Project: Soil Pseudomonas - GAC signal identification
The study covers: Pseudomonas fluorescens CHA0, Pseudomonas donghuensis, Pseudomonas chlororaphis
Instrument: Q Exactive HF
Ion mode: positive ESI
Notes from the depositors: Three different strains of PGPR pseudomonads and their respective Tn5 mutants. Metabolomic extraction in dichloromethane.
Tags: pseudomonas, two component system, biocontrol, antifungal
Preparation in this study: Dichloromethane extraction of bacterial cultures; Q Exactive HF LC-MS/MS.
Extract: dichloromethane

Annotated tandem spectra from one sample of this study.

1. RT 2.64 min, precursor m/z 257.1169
155.0853	147	C12H11+
169.1005	999	C13H13+ (C3H4O3 lost)
178.0767	153
179.0861	168	C14H11+ (C2H6O3 lost)
183.0794	199
193.1009	698	C15H13+ (CH2O2 + H2O lost)
195.0797	147	C14H11O+ (C2H6O2 lost)
197.0956	523	C14H13O+ (C2H4O2 lost)
211.1119	458	C15H15O+ (CH2O2 lost)
220.9160	155
220.9383	241
239.0443	530
239.1057	206
257.1158	158	C16H17O3+ (precursor)
Interpretation: Composition C16H17O3+; not identified further. This ion alone may not settle the call. Estimated probability 0.94.

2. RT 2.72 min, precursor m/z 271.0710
179.0602	27
181.0761	28
183.0813	13
185.0708	14
196.0622	21
209.0708	21
211.0751	11
224.0571	13
225.0654	107	C13H9N2O2+ (CH2O2 lost)
225.0890	13
235.0498	999
253.0604	603	C14H9N2O3+ (H2O lost)
271.0708	808	C14H11N2O4+ (precursor)
Interpretation: C14H11N2O4+; most likely C14H10N2O4 as [M+H]+. No structure assigned. Class: Diazanaphthalenes. Estimated probability 0.98.
Possible structures for C14H10N2O4 [M+H]+ (probability): 5,10-dihydrophenazine-1,6-dicarboxylic acid, O=C(O)c1cccc2c1Nc1cccc(C(=O)O)c1N2 0.21; O=C(O)c1cccc2nc3c(CO)ccc(O)c3nc12 0.05; something else 0.74

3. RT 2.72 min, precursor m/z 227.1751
71.0860	18
72.0449	54	C3H6NO+
86.0968	999	C5H12N+
98.0967	39
114.0914	163	C6H12NO+
154.1588	158	C10H20N+ (C2H3NO2 lost)
182.1537	255	C11H20NO+ (CH3NO lost)
199.1802	95	C11H23N2O+ (CO lost)
227.1750	312	C12H23N2O2+ (precursor)
Interpretation: Composition C12H23N2O2+; not identified further. Estimated probability 1.00.

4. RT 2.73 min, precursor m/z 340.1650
70.0656	129	C4H8N+
138.0786	75	C7H10N2O+•
149.1068	134	C9H13N2+
167.1383	61
177.1021	607	C10H13N2O+
243.1123	92	C14H15N2O2+ (C5H7NO lost)
311.7021	60
340.1651	999	C19H22N3O3+ (precursor)
Interpretation: Composition C19H22N3O3+; not identified further. Estimated probability 0.96.

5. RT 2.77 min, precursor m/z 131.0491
67.9019	20
71.9298	237
72.9376	68
89.9403	203
90.9478	28
91.0545	999
103.0544	360	C8H7+ (CO lost)
107.9507	175
115.0546	28
116.0622	119
125.9611	333
129.0700	149
131.0491	906	C9H7O+ (precursor)
Interpretation: Composition C9H7O+; not identified further. Estimated probability 1.00.
Possible structures for C9H8O2 [M+H-H2O]+ (probability): Cinnamic acid, O=C(O)C=Cc1ccccc1 0.30; something else 0.70

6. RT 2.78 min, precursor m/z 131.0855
71.9298	98
72.9377	31
89.9403	75
90.9034	21
90.9486	12
91.0546	555	C7H7+ (C3H4 lost)
103.0544	127	C8H7+ (C2H4 lost)
107.9506	73
115.0542	13
116.0622	82	C9H8+•
124.0765	9
125.9610	133
129.0699	108
131.0854	999	C10H11+ (precursor)
Interpretation: Composition C10H11+; not identified further. Estimated probability 0.94.

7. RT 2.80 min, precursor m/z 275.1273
87.0444	66	C4H7O2+
129.0698	224	C10H9+
141.0698	94	C11H9+
143.0851	79	C11H11+
144.0566	66
145.0647	67	C10H9O+
155.0853	83	C12H11+
157.0646	321	C11H9O+
157.1009	74	C12H13+
167.0853	438	C13H11+
171.0802	97	C12H11O+
185.0958	407	C13H13O+ (C3H6O3 lost)
213.0907	76	C14H13O2+ (C2H6O2 lost)
231.1011	999	C14H15O3+ (C2H4O lost)
Interpretation: Composition C16H19O4+; not identified further. Estimated probability 0.99.

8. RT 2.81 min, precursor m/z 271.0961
57.0343	54	C3H5O+
141.0692	75	C11H9+
155.0852	116	C12H11+
165.0698	127	C13H9+
169.0632	102
183.0802	825	C13H11O+ (C3H4O3 lost)
207.0794	95
211.0749	999	C14H11O2+ (C2H4O2 lost)
225.0650	133
225.0904	162	C15H13O2+ (CH2O2 lost)
229.0851	75
235.0501	735
253.0601	465
271.0965	70	C16H15O4+ (precursor)
Interpretation: Composition C16H15O4+; not identified further. Estimated probability 0.99.

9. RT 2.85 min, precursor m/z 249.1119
55.0185	125	C3H3O+
71.0497	386	C4H7O+
99.0443	609	C5H7O2+
117.0545	99	C5H9O3+
133.0647	999	C9H9O+
143.0855	162	C11H11+
147.0442	77	C9H7O2+
167.0852	121	C13H11+ (CH6O4 lost)
171.0802	401	C12H11O+ (C2H6O3 lost)
185.0960	388	C13H13O+ (CH2O2 + H2O lost)
189.0905	276	C12H13O2+ (C2H4O2 lost)
213.0907	205	C14H13O2+ (2 H2O lost)
218.7656	115
231.1012	279	C14H15O3+ (H2O lost)
Interpretation: Composition C14H17O4+; not identified further. Estimated probability 1.00.

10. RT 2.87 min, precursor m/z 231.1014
83.0494	35	C5H7O+
87.0444	42	C4H7O2+
129.0699	127	C10H9+
141.0697	41	C11H9+ (C3H6O3 lost)
143.0855	92	C11H11+ (C3H4O3 lost)
144.0572	37	C10H8O+•
157.0645	183	C11H9O+ (C3H6O2 lost)
157.1013	42	C12H13+ (C2H2O3 lost)
167.0854	196	C13H11+ (CH2O2 + H2O lost)
171.0801	107	C12H11O+ (C2H4O2 lost)
185.0959	326	C13H13O+ (CH2O2 lost)
189.0920	52	C12H13O2+ (C2H2O lost)
213.0904	110	C14H13O2+ (H2O lost)
231.1012	999	C14H15O3+ (precursor)
Interpretation: Composition C14H15O3+; not identified further. Estimated probability 1.00. Co-elutes with 9, which gives this ion as a fragment: possibly formed in the source.

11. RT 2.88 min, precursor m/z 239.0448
155.0602	73	C10H7N2+ (C3O3 lost)
170.0469	6
179.0366	9
183.0551	71	C11H7N2O+ (C2O2 lost)
195.0551	88	C12H7N2O+ (CO2 lost)
207.0316	9
211.0499	525	C12H7N2O2+ (CO lost)
229.0606	40
239.0447	999	C13H7N2O3+ (precursor)
Interpretation: Composition C13H7N2O3+; not identified further. Estimated probability 0.98.
Possible structures for C13H8N2O4 [M+H-H2O]+ (probability): Phenacein, O=C(O)c1cc(O)cc2nc3c(O)cccc3nc12 0.07; 2,9-dihydroxyphenazine-1-carboxylic acid, O=C(O)c1c(O)ccc2nc3cccc(O)c3nc12 0.05; something else 0.88

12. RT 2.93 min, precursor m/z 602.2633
63.0925	15
70.0657	999	C4H8N+
73.9273	17
116.0708	198	C5H10NO2+
120.0809	33
167.0814	58	C8H11N2O2+
217.1335	422	C13H17N2O+
243.0787	26
245.1276	115	C12H15N5O+•
257.0954	42	C11H17N2O3S+
263.1400	21
340.1329	78	C15H22N3O4S+
540.8956	20
Interpretation: C29H40N5O7S+; most likely C29H39N5O7S as [M+H]+. No structure assigned. Class: Polypeptides. Estimated probability 0.99.
Possible structures for C29H39N5O7S [M+H]+ (probability): CSCCC(NC(=O)C1CCC(=O)N1)C(=O)N1CCCC1C(=O)NC(Cc1ccccc1)C(=O)N1CCCC1C(=O)O (in silico) 0.21; something else 0.79

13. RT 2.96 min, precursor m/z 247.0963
91.0541	72	C7H7+
124.0871	377
129.0701	191	C10H9+
141.0697	160	C11H9+
145.1009	126	C11H13+
155.0855	999	C12H11+ (C2H4O4 lost)
159.0441	105	C10H7O2+ (C4H8O2 lost)
165.0702	375	C13H9+ (CH6O4 lost)
173.0953	158
183.0805	536	C13H11O+ (CH2O2 + H2O lost)
185.0961	164	C13H13O+ (CH2O3 lost)
201.0911	190	C13H13O2+ (CH2O2 lost)
229.0855	428	C14H13O3+ (H2O lost)
247.0958	158	C14H15O4+ (precursor)
Interpretation: Composition C14H15O4+; not identified further. Estimated probability 1.00.

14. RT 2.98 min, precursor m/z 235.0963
57.0706	217
129.0698	52	C10H9+
143.0852	76	C11H11+ (C2H4O4 lost)
153.0697	925	C12H9+ (CH6O4 lost)
155.0854	96	C12H11+ (CH4O4 lost)
157.0646	62	C11H9O+ (C2H6O3 lost)
171.0802	999	C12H11O+ (CH2O2 + H2O lost)
173.0597	75	C11H9O2+ (C2H6O2 lost)
179.1064	224
181.0642	51	C13H9O+ (3 H2O lost)
189.0906	118	C12H13O2+ (CH2O2 lost)
199.0750	344	C13H11O2+ (2 H2O lost)
217.0858	91	C13H13O3+ (H2O lost)
221.1205	103
Interpretation: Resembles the [M+H]+ spectrum of Zaluzanin C, 15-hydroxy (C=C1C(=O)OC2C1CCC(=C)C1CC(O)C(CO)C12, m/z 265.1434); the precursor differs by -C2H6. 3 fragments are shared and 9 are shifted. Likely C13H14O4, observed as [M+H]+. Treat the relationship as a lead only.

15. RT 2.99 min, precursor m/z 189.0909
128.0620	36
129.0704	28
133.0282	20
143.0854	101	C11H11+ (CH2O2 lost)
153.0697	999	C12H9+ (2 H2O lost)
157.0099	30
166.0152	62
167.0555	17
168.0555	44
171.0802	502	C12H11O+ (H2O lost)
175.0209	12
189.0906	99	C12H13O2+ (precursor)
Interpretation: Composition C12H13O2+; not identified further. Estimated probability 0.98.
Possible structures for C12H12O2 [M+H]+ (probability): Butylidenephthalide, CCCC=C1OC(=O)c2ccccc21 0.17; spiro[2-benzofuran-3,1'-cyclopentane]-1-one, O=C1OC2(CCCC2)c2ccccc21 0.06; 3-(2-Methylpropylidene)-1(3H)-isobenzofuranone, CC(C)C=C1OC(=O)c2ccccc21 0.05; something else 0.72

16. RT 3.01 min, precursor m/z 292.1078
118.0646	22
120.0443	58	C7H6NO+
132.0444	249	C8H6NO+
146.0600	242	C9H8NO+
147.0552	67	C8H7N2O+
160.0630	386	C9H8N2O+•
161.0708	340	C9H9N2O+
166.0529	22
199.0500	58	C11H7N2O2+ (C6H7N lost)
228.1600	32
247.0861	208	C16H11N2O+ (CH3NO lost)
264.1128	282	C16H14N3O+ (CO lost)
274.0971	985	C17H12N3O+ (H2O lost)
292.1075	999	C17H14N3O2+ (precursor)
Interpretation: C17H14N3O2+; most likely C17H13N3O2 as [M+H]+. No structure assigned. Class: Diazanaphthalenes. Estimated probability 0.98.
Possible structures for C17H13N3O2 [M+H]+ (probability): O=C1Nc2ccccc2C1Cc1nc2ccccc2c(=O)[nH]1 (in silico) 0.16; O=c1c2ccccc2nc2n1C1Nc3ccccc3C1(O)C2 0.05; something else 0.79

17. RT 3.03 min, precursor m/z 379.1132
57.0339	48	C3H5O+
178.0502	100	C9H8NO3+
187.0500	70	C10H7N2O2+
188.0341	401	C10H6NO3+
201.0657	453	C11H9N2O2+
220.8354	72
229.0605	316	C12H9N2O3+
231.0760	392	C12H11N2O3+
259.0709	999	C13H11N2O4+
277.0817	269	C13H13N2O5+
305.0357	47
305.0763	908	C14H13N2O6+ (C3H6O2 lost)
361.1013	77
379.1133	409	C17H19N2O8+ (precursor)
Interpretation: C17H19N2O8+; most likely C17H18N2O8 as [M+H]+. No structure assigned. Estimated probability 0.89.

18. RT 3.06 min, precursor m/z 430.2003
61.0113	126	C2H5S+
65.9533	24
70.0657	999	C4H8N+
174.0574	138
183.1474	24
223.7908	43
229.1545	143	C11H21N2O3+
301.1984	24
352.8982	25
Interpretation: C19H32N3O6S+; most likely C19H31N3O6S as [M+H]+. No structure assigned. Estimated probability 0.96.

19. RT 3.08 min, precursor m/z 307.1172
87.0444	92	C4H7O2+
131.0491	136	C9H7O+
153.0699	101	C12H9+
155.0851	141	C12H11+
157.0647	92	C11H9O+
171.0806	107	C12H11O+
183.0803	111	C13H11O+
185.0598	213	C12H9O2+
197.0963	98	C14H13O+
199.0750	232	C13H11O2+
225.0908	74	C15H13O2+ (CH6O4 lost)
227.0701	179	C14H11O3+ (C2H8O3 lost)
245.0806	999	C14H13O4+ (C2H6O2 lost)
271.0962	117	C16H15O4+ (2 H2O lost)
Interpretation: Composition C16H19O6+; not identified further. Estimated probability 0.98.
Possible structures for C16H18O6 [M+H]+ (probability): Fogacin, CC1OC(CC(=O)O)Cc2cc3c(c(O)c21)C(=O)CCC3O 0.11; 3-[4-(1-carboxy-4-oxobutan-2-yl)phenyl]-5-oxopentanoic acid, O=CCC(CC(=O)O)c1ccc(C(CC=O)CC(=O)O)cc1 0.06; CC1OC(CC=O)CC23OC12C(O)c1c(O)cccc1C3O (in silico) 0.04; CC1OC(CC(=O)O)CC2Cc3cccc(O)c3C(=O)C21O (in silico) 0.03; something else 0.76

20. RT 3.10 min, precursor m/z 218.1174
91.0546	92	C7H7+
117.0701	73	C9H9+
129.0699	102	C10H9+ (C3H7NO2 lost)
131.0856	34
134.0601	33
141.0697	60	C11H9+ (C2H7NO2 lost)
145.1011	186	C11H13+ (C2H3NO2 lost)
155.0854	999	C12H11+ (CH5NO2 lost)
165.0698	90	C13H9+ (2 H2O + NH3 lost)
172.1117	58	C12H14N+ (CH2O2 lost)
173.0961	141	C12H13O+ (CH3NO lost)
183.0804	104	C13H11O+ (H2O + NH3 lost)
200.1070	110	C13H14NO+ (H2O lost)
201.0909	77	C13H13O2+ (NH3 lost)
Interpretation: C13H16NO2+; most likely C13H15NO2 as [M+H]+. No structure assigned. Estimated probability 0.85.

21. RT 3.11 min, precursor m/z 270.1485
72.0450	146	C3H6NO+
84.0449	201	C4H6NO+
114.0551	528	C5H8NO2+
141.0699	139	C11H9+
167.0851	124	C13H11+
169.1012	221	C13H13+
178.0775	241	C14H10+•
181.1015	343	C14H13+ (C3H7NO2 lost)
183.1167	145	C14H15+ (C3H5NO2 lost)
193.1010	999	C15H13+ (C2H7NO2 lost)
210.1274	380	C15H16N+ (C2H4O2 lost)
211.1115	162	C15H15O+ (C2H5NO lost)
252.1378	100	C17H18NO+ (H2O lost)
270.1488	291	C17H20NO2+ (precursor)
Interpretation: Composition C17H20NO2+; not identified further. Estimated probability 0.99.

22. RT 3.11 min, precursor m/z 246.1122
71.0131	70	C3H3O2+
91.0545	100	C7H7+
117.0700	117	C9H9+
129.0697	176	C10H9+
132.0524	66
145.1013	183	C11H13+
155.0854	999	C12H11+ (C2H5NO3 lost)
157.1009	70	C12H13+ (C2H3NO3 lost)
165.0695	125	C13H9+ (CH7NO3 lost)
173.0961	159	C12H13O+ (C2H3NO2 lost)
183.0804	157	C13H11O+ (CH5NO2 lost)
200.1077	129	C13H14NO+ (CH2O2 lost)
201.0904	97	C13H13O2+ (CH3NO lost)
202.0939	195
Interpretation: Composition C14H16NO3+; not identified further. Estimated probability 1.00.

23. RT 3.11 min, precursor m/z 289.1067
55.0185	90	C3H3O+
129.0698	191	C10H9+
131.0492	157	C9H7O+
141.0697	125	C11H9+
144.0569	81
155.0854	252	C12H11+
157.0646	293	C11H9O+
173.0594	127	C11H9O2+
181.0647	131	C13H9O+
183.0800	140	C13H11O+
185.0595	221	C12H9O2+
199.0753	120	C13H11O2+ (C3H6O3 lost)
201.0908	999	C13H13O2+ (C3H4O3 lost)
229.0858	74	C14H13O3+ (C2H4O2 lost)
Interpretation: Composition C16H17O5+; not identified further. Estimated probability 0.99.

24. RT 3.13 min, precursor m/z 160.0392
53.0392	19
72.0812	22
80.0498	23
91.0182	209
95.0494	39
104.0497	281	C7H6N+ (C2O2 lost)
106.0290	91	C6H4NO+ (C3H2O lost)
107.0130	175
108.0445	18
124.0393	28
132.0443	999	C8H6NO+ (CO lost)
133.0284	199	C8H5O2+ (HCN lost)
150.0549	214
160.0386	109	C9H6NO2+ (precursor)
Interpretation: Composition C9H6NO2+; not identified further. Estimated probability 0.99.

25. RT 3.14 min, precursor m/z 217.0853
71.0498	178	C4H7O+
99.0443	119	C5H7O2+
128.0620	90	C10H8+•
129.0699	243	C10H9+ (C3H4O3 lost)
131.0852	75	C10H11+ (C3H2O3 lost)
143.0853	237	C11H11+ (C2H2O3 lost)
153.0698	229	C12H9+ (CH2O2 + H2O lost)
157.0646	446	C11H9O+ (C2H4O2 lost)
171.0802	633	C12H11O+ (CH2O2 lost)
173.0597	120	C11H9O2+ (C2H4O lost)
178.0499	110
188.0342	203
199.0754	170	C13H11O2+ (H2O lost)
217.0857	999	C13H13O3+ (precursor)
Interpretation: Composition C13H13O3+; not identified further. Estimated probability 1.00.

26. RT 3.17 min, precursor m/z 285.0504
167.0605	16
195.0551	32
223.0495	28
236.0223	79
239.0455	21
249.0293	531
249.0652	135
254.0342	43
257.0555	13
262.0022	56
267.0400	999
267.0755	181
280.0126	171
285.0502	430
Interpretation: C14H9N2O5+; most likely C14H8N2O5 as [M+H]+. No structure assigned. Estimated probability 0.98.

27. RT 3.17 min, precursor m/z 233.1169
91.0546	994	C7H7+
117.0701	159	C9H9+
129.0698	254	C10H9+
131.0492	434	C9H7O+
141.0697	452	C11H9+ (C3H8O3 lost)
155.0854	594	C12H11+ (C2H6O3 lost)
157.1011	466	C12H13+ (C2H4O3 lost)
169.1010	999	C13H13+ (CH2O2 + H2O lost)
173.0961	619	C12H13O+ (C2H4O2 lost)
175.1117	610	C12H15O+ (C2H2O2 lost)
179.0854	231	C14H11+ (3 H2O lost)
188.0342	201
197.0961	313	C14H13O+ (2 H2O lost)
215.1070	159	C14H15O2+ (H2O lost)
Interpretation: Composition C14H17O3+; not identified further. Estimated probability 1.00.

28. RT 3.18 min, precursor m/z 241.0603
167.0851	8
179.0603	15
181.1014	24
195.0552	102	C12H7N2O+ (CH2O2 lost)
195.1171	12
197.0710	55	C12H9N2O+ (CO2 lost)
213.0649	7
223.0498	695	C13H7N2O2+ (H2O lost)
241.0603	999	C13H9N2O3+ (precursor)
Interpretation: Composition C13H9N2O3+; not identified further. Estimated probability 1.00.

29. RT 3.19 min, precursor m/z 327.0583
62.0178	55
188.0346	117	C10H6NO3+
210.0171	67
249.0631	102	C13H10N2NaO2+ (CH2O4 lost)
280.0127	99
283.0935	112
327.0578	999	C14H12N2NaO6+ (precursor)
Interpretation: Composition C14H12N2NaO6+; not identified further. This ion alone may not settle the call. Estimated probability 0.98.

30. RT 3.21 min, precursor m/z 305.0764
71.0133	24
159.0552	121	C9H7N2O+
178.0497	288	C9H8NO3+
186.0552	21
187.0501	129	C10H7N2O2+
188.0340	814	C10H6NO3+
201.0656	635	C11H9N2O2+
206.0447	67	C10H8NO4+ (C4H5NO2 lost)
229.0605	300	C12H9N2O3+ (C2H4O3 lost)
231.0762	478	C12H11N2O3+ (C2H2O3 lost)
259.0710	843	C13H11N2O4+ (CH2O2 lost)
268.9977	27
277.0815	384	C13H13N2O5+ (CO lost)
305.0764	999	C14H13N2O6+ (precursor)
Interpretation: Composition C14H13N2O6+; not identified further. Estimated probability 1.00.
